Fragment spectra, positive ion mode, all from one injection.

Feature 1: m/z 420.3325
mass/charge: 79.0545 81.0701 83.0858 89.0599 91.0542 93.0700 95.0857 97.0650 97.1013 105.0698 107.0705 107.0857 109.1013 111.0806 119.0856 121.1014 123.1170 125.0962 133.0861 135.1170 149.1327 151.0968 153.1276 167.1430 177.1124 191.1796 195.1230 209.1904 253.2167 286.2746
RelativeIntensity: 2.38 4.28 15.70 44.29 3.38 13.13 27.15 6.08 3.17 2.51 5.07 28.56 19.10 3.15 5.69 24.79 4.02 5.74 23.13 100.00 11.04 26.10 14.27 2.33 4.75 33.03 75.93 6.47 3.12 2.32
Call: Likely formula C22H42O6 ([M+NH4]+, ion C22H46NO6+). RT 9.7 min.
Peak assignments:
- 81.0701: C6H9+
- 83.0858: C6H11+
- 93.0700: C7H9+
- 95.0857: C7H11+
- 97.0650: C6H9O+
- 107.0705: C4H11O3+
- 107.0857: C8H11+
- 109.1013: C8H13+
- 119.0856: C9H11+
- 121.1014: C9H13+
- 123.1170: C9H15+
- 125.0962: C8H13O+
- 135.1170: C10H15+
- 149.1327: C11H17+
- 151.0968: C6H15O4+
- 153.1276: C10H17O+
- 191.1796: C14H23+
- 195.1230: C8H19O5+
- 209.1904: C14H25O+

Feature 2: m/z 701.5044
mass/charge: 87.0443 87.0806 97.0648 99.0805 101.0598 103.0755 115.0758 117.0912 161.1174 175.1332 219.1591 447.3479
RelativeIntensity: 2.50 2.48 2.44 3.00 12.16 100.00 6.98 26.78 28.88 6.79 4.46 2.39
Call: The ion is C35H73O13+. RT 9.5 min.
Peak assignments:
- 101.0598: C5H9O2+
- 103.0755: C5H11O2+
- 115.0758: C6H11O2+
- 117.0912: C6H13O2+
- 161.1174: C8H17O3+
- 175.1332: C9H19O3+
- 219.1591: C11H23O4+

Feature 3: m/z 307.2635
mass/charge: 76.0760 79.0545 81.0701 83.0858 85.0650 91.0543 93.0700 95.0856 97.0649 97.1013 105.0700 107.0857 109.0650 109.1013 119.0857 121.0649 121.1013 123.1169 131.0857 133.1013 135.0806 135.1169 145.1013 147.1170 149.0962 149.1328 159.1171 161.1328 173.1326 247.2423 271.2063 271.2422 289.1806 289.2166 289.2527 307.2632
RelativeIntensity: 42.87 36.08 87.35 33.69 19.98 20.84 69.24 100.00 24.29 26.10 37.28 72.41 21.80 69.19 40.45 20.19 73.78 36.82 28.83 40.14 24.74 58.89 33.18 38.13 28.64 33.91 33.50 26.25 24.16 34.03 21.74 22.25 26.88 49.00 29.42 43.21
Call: The ion is C20H35O2+. RT 10.1 min.
Peak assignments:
- 79.0545: C6H7+
- 81.0701: C6H9+
- 83.0858: C6H11+
- 85.0650: C5H9O+
- 91.0543: C7H7+
- 93.0700: C7H9+
- 95.0856: C7H11+
- 97.0649: C6H9O+
- 97.1013: C7H13+
- 105.0700: C8H9+
- 107.0857: C8H11+
- 109.0650: C7H9O+
- 109.1013: C8H13+
- 119.0857: C9H11+
- 121.0649: C8H9O+
- 121.1013: C9H13+
- 123.1169: C9H15+
- 131.0857: C10H11+
- 133.1013: C10H13+
- 135.0806: C9H11O+
- 135.1169: C10H15+
- 145.1013: C11H13+
- 147.1170: C11H15+
- 149.0962: C10H13O+
- 149.1328: C11H17+
- 159.1171: C12H15+
- 161.1328: C12H17+
- 247.2423: C18H31+
- 271.2422: C20H31+
- 289.2527: C20H33O+
- 307.2632: C20H35O2+ precursor

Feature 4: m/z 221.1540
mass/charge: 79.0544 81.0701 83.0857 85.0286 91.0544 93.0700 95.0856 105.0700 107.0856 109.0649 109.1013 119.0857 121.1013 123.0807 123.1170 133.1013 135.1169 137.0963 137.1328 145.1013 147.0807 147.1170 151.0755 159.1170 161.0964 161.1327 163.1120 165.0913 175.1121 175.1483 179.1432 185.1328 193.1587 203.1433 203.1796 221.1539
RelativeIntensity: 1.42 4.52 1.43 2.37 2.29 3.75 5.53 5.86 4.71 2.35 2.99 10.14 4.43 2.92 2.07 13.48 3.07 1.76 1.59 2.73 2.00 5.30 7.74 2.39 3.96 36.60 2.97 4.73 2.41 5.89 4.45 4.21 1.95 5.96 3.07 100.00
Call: Level 3: related to the [M+H-H2O]+ ion of Walleminone, C=C1CC(O)C(O)C(C)C(=O)CC2C1CC2(C)C, with -CH2 (-14.0157 Da). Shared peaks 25, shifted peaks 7. Ion formula C14H21O2+. The formula is firmer than the structure. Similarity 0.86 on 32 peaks. RT 9.6 min.
Peak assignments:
- 79.0544: C6H7+
- 81.0701: C6H9+
- 83.0857: C6H11+
- 91.0544: C7H7+
- 93.0700: C7H9+
- 95.0856: C7H11+
- 105.0700: C8H9+
- 107.0856: C8H11+
- 109.0649: C7H9O+
- 109.1013: C8H13+
- 119.0857: C9H11+
- 121.1013: C9H13+
- 123.0807: C8H11O+
- 123.1170: C9H15+
- 133.1013: C10H13+
- 135.1169: C10H15+
- 145.1013: C11H13+
- 147.0807: C10H11O+
- 147.1170: C11H15+
- 151.0755: C9H11O2+
- 159.1170: C12H15+
- 161.0964: C11H13O+
- 161.1327: C12H17+
- 163.1120: C11H15O+
- 165.0913: C10H13O2+
- 175.1121: C12H15O+
- 175.1483: C13H19+
- 185.1328: C14H17+
- 203.1433: C14H19O+
- 221.1539: C14H21O2+ precursor

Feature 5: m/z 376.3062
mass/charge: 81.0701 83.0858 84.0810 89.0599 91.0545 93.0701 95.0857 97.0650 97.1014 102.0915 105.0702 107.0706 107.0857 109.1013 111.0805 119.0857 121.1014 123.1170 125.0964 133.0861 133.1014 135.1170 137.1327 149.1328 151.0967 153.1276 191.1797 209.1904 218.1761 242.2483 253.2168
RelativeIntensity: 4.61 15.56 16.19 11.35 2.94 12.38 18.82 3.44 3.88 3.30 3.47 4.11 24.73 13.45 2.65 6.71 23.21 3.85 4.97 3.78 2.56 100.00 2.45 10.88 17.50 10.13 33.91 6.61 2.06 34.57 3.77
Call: The ion is C20H42NO5+. RT 9.7 min.
Peak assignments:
- 81.0701: C6H9+
- 83.0858: C6H11+
- 93.0701: C7H9+
- 95.0857: C7H11+
- 107.0706: C4H11O3+
- 107.0857: C8H11+
- 109.1013: C8H13+
- 119.0857: C9H11+
- 121.1014: C9H13+
- 125.0964: C8H13O+
- 135.1170: C10H15+
- 149.1328: C11H17+
- 151.0967: C6H15O4+
- 153.1276: C10H17O+
- 191.1797: C14H23+
- 242.2483: C15H32NO+

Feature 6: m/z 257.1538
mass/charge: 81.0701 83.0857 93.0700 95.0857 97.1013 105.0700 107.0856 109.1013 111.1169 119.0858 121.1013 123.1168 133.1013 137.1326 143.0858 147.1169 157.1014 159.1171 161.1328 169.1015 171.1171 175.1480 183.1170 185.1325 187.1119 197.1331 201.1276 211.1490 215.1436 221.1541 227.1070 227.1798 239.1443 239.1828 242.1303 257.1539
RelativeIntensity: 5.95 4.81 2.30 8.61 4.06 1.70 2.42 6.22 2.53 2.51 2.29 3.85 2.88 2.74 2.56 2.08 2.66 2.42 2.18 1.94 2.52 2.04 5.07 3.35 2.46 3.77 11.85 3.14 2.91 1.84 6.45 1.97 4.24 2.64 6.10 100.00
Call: The ion is C17H21O2+. RT 10.0 min.
Peak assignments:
- 81.0701: C6H9+
- 83.0857: C6H11+
- 93.0700: C7H9+
- 95.0857: C7H11+
- 97.1013: C7H13+
- 105.0700: C8H9+
- 107.0856: C8H11+
- 109.1013: C8H13+
- 111.1169: C8H15+
- 119.0858: C9H11+
- 121.1013: C9H13+
- 123.1168: C9H15+
- 133.1013: C10H13+
- 137.1326: C10H17+
- 143.0858: C11H11+
- 147.1169: C11H15+
- 157.1014: C12H13+
- 159.1171: C12H15+
- 161.1328: C12H17+
- 169.1015: C13H13+
- 171.1171: C13H15+
- 175.1480: C13H19+
- 183.1170: C14H15+
- 185.1325: C14H17+
- 187.1119: C13H15O+
- 197.1331: C15H17+
- 201.1276: C14H17O+
- 211.1490: C16H19+
- 215.1436: C15H19O+
- 227.1070: C15H15O2+
- 239.1443: C17H19O+
- 242.1303: C16H18O2+•
- 257.1539: C17H21O2+ precursor

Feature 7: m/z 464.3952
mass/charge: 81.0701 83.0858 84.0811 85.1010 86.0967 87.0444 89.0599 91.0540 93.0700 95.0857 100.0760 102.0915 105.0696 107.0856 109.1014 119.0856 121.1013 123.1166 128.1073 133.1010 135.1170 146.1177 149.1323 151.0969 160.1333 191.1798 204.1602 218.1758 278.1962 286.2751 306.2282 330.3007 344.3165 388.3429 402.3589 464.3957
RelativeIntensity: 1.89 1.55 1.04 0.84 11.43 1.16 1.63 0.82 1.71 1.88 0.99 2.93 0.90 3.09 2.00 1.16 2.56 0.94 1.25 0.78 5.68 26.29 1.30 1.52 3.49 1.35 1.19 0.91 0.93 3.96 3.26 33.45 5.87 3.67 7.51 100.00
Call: The ion is C25H54NO6+. RT 9.6 min.
Peak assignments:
- 81.0701: C6H9+
- 83.0858: C6H11+
- 86.0967: C5H12N+
- 93.0700: C7H9+
- 95.0857: C7H11+
- 102.0915: C5H12NO+
- 107.0856: C8H11+
- 109.1014: C8H13+
- 121.1013: C9H13+
- 135.1170: C10H15+
- 146.1177: C7H16NO2+
- 151.0969: C6H15O4+
- 160.1333: C8H18NO2+
- 191.1798: C14H23+
- 286.2751: C17H36NO2+
- 306.2282: C15H32NO5+
- 330.3007: C19H40NO3+
- 344.3165: C20H42NO3+
- 388.3429: C22H46NO4+
- 402.3589: C23H48NO4+
- 464.3957: C25H54NO6+ precursor

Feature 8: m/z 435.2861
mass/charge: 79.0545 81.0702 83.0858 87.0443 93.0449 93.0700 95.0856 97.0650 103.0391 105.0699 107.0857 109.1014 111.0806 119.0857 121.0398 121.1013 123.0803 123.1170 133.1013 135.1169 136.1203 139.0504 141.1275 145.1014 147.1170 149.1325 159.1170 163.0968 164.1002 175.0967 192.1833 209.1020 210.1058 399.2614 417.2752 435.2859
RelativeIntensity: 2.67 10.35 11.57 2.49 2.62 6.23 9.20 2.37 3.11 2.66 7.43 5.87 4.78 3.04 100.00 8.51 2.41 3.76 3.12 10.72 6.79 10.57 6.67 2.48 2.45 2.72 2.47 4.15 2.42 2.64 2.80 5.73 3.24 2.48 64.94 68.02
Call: Formula only (level 4): ion C24H39N2O5+; adduct uncertain. RT 9.8 min.
Peak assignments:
- 81.0702: C6H9+
- 83.0858: C6H11+
- 93.0700: C7H9+
- 95.0856: C7H11+
- 107.0857: C8H11+
- 109.1014: C8H13+
- 111.0806: C7H11O+
- 121.0398: C6H5N2O+
- 121.1013: C9H13+
- 135.1169: C10H15+
- 139.0504: C6H7N2O2+
- 141.1275: C9H17O+
- 163.0968: C7H15O4+
- 417.2752: C24H37N2O4+
- 435.2859: C24H39N2O5+ precursor

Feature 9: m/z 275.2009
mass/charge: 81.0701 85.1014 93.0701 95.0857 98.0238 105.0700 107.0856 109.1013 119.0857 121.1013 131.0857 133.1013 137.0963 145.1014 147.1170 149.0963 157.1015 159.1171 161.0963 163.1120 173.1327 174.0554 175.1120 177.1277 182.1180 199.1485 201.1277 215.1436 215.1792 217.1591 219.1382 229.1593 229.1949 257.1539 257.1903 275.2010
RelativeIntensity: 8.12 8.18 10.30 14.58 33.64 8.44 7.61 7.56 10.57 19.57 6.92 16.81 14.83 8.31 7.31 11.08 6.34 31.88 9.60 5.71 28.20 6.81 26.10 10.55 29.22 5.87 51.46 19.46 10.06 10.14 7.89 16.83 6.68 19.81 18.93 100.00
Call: The ion is C18H27O2+. RT 9.7 min.
Peak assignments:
- 81.0701: C6H9+
- 85.1014: C6H13+
- 93.0701: C7H9+
- 95.0857: C7H11+
- 105.0700: C8H9+
- 107.0856: C8H11+
- 109.1013: C8H13+
- 119.0857: C9H11+
- 121.1013: C9H13+
- 131.0857: C10H11+
- 133.1013: C10H13+
- 137.0963: C9H13O+
- 145.1014: C11H13+
- 147.1170: C11H15+
- 149.0963: C10H13O+
- 157.1015: C12H13+
- 159.1171: C12H15+
- 161.0963: C11H13O+
- 163.1120: C11H15O+
- 173.1327: C13H17+
- 175.1120: C12H15O+
- 177.1277: C12H17O+
- 199.1485: C15H19+
- 201.1277: C14H17O+
- 215.1436: C15H19O+
- 215.1792: C16H23+
- 217.1591: C15H21O+
- 219.1382: C14H19O2+
- 229.1593: C16H21O+
- 229.1949: C17H25+
- 257.1903: C18H25O+
- 275.2010: C18H27O2+ precursor

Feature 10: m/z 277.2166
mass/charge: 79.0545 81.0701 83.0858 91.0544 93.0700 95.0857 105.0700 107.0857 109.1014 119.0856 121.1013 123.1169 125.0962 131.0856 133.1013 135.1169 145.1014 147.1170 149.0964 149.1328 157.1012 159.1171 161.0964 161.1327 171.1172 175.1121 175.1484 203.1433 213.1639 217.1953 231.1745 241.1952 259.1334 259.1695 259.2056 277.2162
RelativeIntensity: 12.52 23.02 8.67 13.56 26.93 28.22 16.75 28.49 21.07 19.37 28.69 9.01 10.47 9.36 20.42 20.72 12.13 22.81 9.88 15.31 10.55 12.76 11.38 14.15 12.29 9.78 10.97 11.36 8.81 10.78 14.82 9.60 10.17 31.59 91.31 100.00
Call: The ion is C18H29O2+. RT 9.9 min.
Peak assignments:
- 79.0545: C6H7+
- 81.0701: C6H9+
- 83.0858: C6H11+
- 91.0544: C7H7+
- 93.0700: C7H9+
- 95.0857: C7H11+
- 105.0700: C8H9+
- 107.0857: C8H11+
- 109.1014: C8H13+
- 119.0856: C9H11+
- 121.1013: C9H13+
- 123.1169: C9H15+
- 125.0962: C8H13O+
- 131.0856: C10H11+
- 133.1013: C10H13+
- 135.1169: C10H15+
- 145.1014: C11H13+
- 147.1170: C11H15+
- 149.0964: C10H13O+
- 149.1328: C11H17+
- 159.1171: C12H15+
- 161.0964: C11H13O+
- 161.1327: C12H17+
- 175.1121: C12H15O+
- 175.1484: C13H19+
- 203.1433: C14H19O+
- 213.1639: C16H21+
- 217.1953: C16H25+
- 231.1745: C16H23O+
- 241.1952: C18H25+
- 259.2056: C18H27O+
- 277.2162: C18H29O2+ precursor

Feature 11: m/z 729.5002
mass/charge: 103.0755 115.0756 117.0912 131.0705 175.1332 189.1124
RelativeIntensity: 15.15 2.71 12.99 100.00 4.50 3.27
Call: The ion is C36H73O14+. Likely class: Organooxygen compounds. RT 9.8 min.
Peak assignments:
- 103.0755: C5H11O2+
- 117.0912: C6H13O2+
- 131.0705: C6H11O3+
- 175.1332: C9H19O3+

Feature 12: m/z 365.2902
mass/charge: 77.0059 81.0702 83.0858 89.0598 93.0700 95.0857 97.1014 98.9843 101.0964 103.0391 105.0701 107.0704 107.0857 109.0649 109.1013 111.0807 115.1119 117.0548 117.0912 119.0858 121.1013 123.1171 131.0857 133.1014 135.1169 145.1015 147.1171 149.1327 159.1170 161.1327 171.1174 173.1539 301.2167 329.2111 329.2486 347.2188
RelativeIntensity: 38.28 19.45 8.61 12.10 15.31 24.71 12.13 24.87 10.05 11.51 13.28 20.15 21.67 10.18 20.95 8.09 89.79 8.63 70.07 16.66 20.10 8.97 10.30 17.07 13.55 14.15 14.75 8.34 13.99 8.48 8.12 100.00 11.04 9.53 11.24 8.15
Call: Likely formula C19H40O6 ([M+H]+, ion C19H41O6+). RT 9.7 min.
Peak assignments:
- 81.0702: C6H9+
- 83.0858: C6H11+
- 89.0598: C4H9O2+
- 93.0700: C7H9+
- 95.0857: C7H11+
- 97.1014: C7H13+
- 101.0964: C6H13O+
- 103.0391: C4H7O3+
- 105.0701: C8H9+
- 107.0704: C4H11O3+
- 107.0857: C8H11+
- 109.0649: C7H9O+
- 109.1013: C8H13+
- 111.0807: C7H11O+
- 115.1119: C7H15O+
- 117.0548: C5H9O3+
- 117.0912: C6H13O2+
- 119.0858: C9H11+
- 121.1013: C9H13+
- 123.1171: C9H15+
- 131.0857: C10H11+
- 133.1014: C10H13+
- 135.1169: C10H15+
- 145.1015: C11H13+
- 147.1171: C11H15+
- 149.1327: C11H17+
- 159.1170: C12H15+
- 161.1327: C12H17+
- 171.1174: C13H15+
- 173.1539: C10H21O2+

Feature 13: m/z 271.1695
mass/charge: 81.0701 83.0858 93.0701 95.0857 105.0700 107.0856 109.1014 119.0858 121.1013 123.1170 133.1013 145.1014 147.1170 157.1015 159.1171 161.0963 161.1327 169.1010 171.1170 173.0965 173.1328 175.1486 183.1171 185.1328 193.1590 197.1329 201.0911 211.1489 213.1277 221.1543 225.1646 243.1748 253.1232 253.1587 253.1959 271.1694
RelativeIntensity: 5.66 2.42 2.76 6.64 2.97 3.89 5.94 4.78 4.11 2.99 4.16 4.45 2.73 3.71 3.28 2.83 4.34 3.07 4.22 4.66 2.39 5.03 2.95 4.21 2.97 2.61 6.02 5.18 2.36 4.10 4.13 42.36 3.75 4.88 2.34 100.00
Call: The ion is C18H23O2+. RT 9.9 min.
Peak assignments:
- 81.0701: C6H9+
- 83.0858: C6H11+
- 93.0701: C7H9+
- 95.0857: C7H11+
- 105.0700: C8H9+
- 107.0856: C8H11+
- 109.1014: C8H13+
- 119.0858: C9H11+
- 121.1013: C9H13+
- 123.1170: C9H15+
- 133.1013: C10H13+
- 145.1014: C11H13+
- 147.1170: C11H15+
- 157.1015: C12H13+
- 159.1171: C12H15+
- 161.0963: C11H13O+
- 161.1327: C12H17+
- 169.1010: C13H13+
- 171.1170: C13H15+
- 173.0965: C12H13O+
- 173.1328: C13H17+
- 175.1486: C13H19+
- 183.1171: C14H15+
- 185.1328: C14H17+
- 197.1329: C15H17+
- 201.0911: C13H13O2+
- 211.1489: C16H19+
- 213.1277: C15H17O+
- 221.1543: C14H21O2+
- 225.1646: C17H21+
- 243.1748: C17H23O+
- 253.1587: C18H21O+
- 271.1694: C18H23O2+ precursor

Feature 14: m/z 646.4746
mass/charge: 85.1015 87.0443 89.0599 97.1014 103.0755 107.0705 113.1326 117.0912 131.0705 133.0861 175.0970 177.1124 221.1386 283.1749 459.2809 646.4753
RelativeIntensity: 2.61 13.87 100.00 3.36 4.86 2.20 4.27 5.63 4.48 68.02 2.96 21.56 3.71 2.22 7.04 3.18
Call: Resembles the [M+NH4]+ spectrum of Polidocanol (CCCCCCCCCCCCOCCOCCOCCOCCOCCOCCOCCOCCOCCO, m/z 600.4681); the precursor differs by +CH2O2. 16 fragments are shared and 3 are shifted. Ion C31H68NO12+, neutral C31H64O12. Treat the relationship as a lead only. RT 9.9 min.
Peak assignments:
- 85.1015: C6H13+
- 87.0443: C4H7O2+
- 89.0599: C4H9O2+
- 97.1014: C7H13+
- 103.0755: C5H11O2+
- 107.0705: C4H11O3+
- 113.1326: C8H17+
- 117.0912: C6H13O2+
- 131.0705: C6H11O3+
- 133.0861: C6H13O3+
- 175.0970: C8H15O4+
- 177.1124: C8H17O4+
- 221.1386: C10H21O5+
- 283.1749: C12H27O7+
- 646.4753: C31H68NO12+ precursor

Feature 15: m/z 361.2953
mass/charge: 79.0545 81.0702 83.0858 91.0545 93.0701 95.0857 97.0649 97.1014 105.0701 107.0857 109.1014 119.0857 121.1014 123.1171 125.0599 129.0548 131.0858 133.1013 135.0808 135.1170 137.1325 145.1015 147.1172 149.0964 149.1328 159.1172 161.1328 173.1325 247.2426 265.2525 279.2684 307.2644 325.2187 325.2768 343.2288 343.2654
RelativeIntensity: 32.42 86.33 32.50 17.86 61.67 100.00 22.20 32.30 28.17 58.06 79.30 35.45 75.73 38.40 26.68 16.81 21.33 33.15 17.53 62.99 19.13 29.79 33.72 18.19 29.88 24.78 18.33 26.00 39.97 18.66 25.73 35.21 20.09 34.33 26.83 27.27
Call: Likely formula C20H40O5 ([M+H]+, ion C20H41O5+). Likely class: Prenol lipids. RT 10.1 min.
Peak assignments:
- 79.0545: C6H7+
- 81.0702: C6H9+
- 83.0858: C6H11+
- 91.0545: C7H7+
- 93.0701: C7H9+
- 95.0857: C7H11+
- 97.0649: C6H9O+
- 97.1014: C7H13+
- 105.0701: C8H9+
- 107.0857: C8H11+
- 109.1014: C8H13+
- 119.0857: C9H11+
- 121.1014: C9H13+
- 123.1171: C9H15+
- 125.0599: C7H9O2+
- 129.0548: C6H9O3+
- 131.0858: C10H11+
- 133.1013: C10H13+
- 135.0808: C9H11O+
- 135.1170: C10H15+
- 137.1325: C10H17+
- 145.1015: C11H13+
- 147.1172: C11H15+
- 149.0964: C10H13O+
- 149.1328: C11H17+
- 159.1172: C12H15+
- 161.1328: C12H17+
- 173.1325: C13H17+
- 247.2426: C18H31+
- 265.2525: C18H33O+
- 279.2684: C19H35O+
- 307.2644: C20H35O2+

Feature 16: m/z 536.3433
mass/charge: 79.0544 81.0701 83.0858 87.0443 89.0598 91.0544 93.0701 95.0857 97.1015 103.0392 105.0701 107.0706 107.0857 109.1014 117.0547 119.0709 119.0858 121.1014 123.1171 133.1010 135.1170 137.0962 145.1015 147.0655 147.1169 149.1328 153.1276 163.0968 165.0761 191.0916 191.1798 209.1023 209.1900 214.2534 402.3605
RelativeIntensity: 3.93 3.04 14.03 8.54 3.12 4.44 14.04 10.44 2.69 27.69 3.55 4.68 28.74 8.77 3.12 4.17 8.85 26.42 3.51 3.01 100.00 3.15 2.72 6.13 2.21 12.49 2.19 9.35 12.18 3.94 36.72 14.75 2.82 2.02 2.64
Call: Likely formula C26H46O10 ([M+NH4]+, ion C26H50NO10+). Likely class: Carboxylic acids and derivatives. RT 9.8 min.
Peak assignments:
- 83.0858: C6H11+
- 87.0443: C4H7O2+
- 91.0544: C7H7+
- 93.0701: C7H9+
- 95.0857: C7H11+
- 103.0392: C4H7O3+
- 107.0706: C4H11O3+
- 107.0857: C8H11+
- 109.1014: C8H13+
- 119.0709: C5H11O3+
- 119.0858: C9H11+
- 121.1014: C9H13+
- 135.1170: C10H15+
- 147.0655: C6H11O4+
- 149.1328: C11H17+
- 163.0968: C7H15O4+
- 165.0761: C6H13O5+
- 191.1798: C14H23+
- 209.1023: C8H17O6+

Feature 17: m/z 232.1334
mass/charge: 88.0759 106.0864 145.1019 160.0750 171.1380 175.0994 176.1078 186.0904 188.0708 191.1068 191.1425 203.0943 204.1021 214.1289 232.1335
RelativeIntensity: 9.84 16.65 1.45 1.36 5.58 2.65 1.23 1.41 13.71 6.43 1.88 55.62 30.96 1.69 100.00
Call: Formula C14H17NO2, ion [M+H]+. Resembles 7-Diethylamino-4-methylcoumarin (CCN(CC)c1ccc2c(C)cc(=O)oc2c1) but not peak for peak; possibly an isomer. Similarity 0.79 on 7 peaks. RT 9.5 min.
Peak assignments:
- 160.0750: C10H10NO+
- 176.1078: C11H14NO+
- 188.0708: C11H10NO2+
- 203.0943: C12H13NO2+•
- 204.1021: C12H14NO2+
- 232.1335: C14H18NO2+ precursor

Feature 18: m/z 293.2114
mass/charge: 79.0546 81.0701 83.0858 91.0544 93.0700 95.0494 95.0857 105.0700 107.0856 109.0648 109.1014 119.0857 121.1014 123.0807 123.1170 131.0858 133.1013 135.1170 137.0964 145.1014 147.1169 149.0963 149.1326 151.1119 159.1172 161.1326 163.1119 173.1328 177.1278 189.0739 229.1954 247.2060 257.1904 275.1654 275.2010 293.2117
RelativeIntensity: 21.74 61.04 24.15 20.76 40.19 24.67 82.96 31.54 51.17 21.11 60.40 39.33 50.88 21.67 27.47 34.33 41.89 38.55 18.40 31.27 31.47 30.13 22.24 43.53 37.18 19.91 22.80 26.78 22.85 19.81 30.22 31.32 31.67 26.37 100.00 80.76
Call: The ion is C18H29O3+. Likely class: Fatty Acyls. RT 9.8 min.
Peak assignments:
- 79.0546: C6H7+
- 81.0701: C6H9+
- 83.0858: C6H11+
- 91.0544: C7H7+
- 93.0700: C7H9+
- 95.0494: C6H7O+
- 95.0857: C7H11+
- 105.0700: C8H9+
- 107.0856: C8H11+
- 109.0648: C7H9O+
- 109.1014: C8H13+
- 119.0857: C9H11+
- 121.1014: C9H13+
- 123.0807: C8H11O+
- 123.1170: C9H15+
- 131.0858: C10H11+
- 133.1013: C10H13+
- 135.1170: C10H15+
- 137.0964: C9H13O+
- 145.1014: C11H13+
- 147.1169: C11H15+
- 149.0963: C10H13O+
- 149.1326: C11H17+
- 151.1119: C10H15O+
- 159.1172: C12H15+
- 161.1326: C12H17+
- 163.1119: C11H15O+
- 173.1328: C13H17+
- 177.1278: C12H17O+
- 229.1954: C17H25+
- 247.2060: C17H27O+
- 257.1904: C18H25O+
- 275.2010: C18H27O2+
- 293.2117: C18H29O3+ precursor

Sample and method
Source given for the study: environmental samples
Acquired on: Q Exactive
Material: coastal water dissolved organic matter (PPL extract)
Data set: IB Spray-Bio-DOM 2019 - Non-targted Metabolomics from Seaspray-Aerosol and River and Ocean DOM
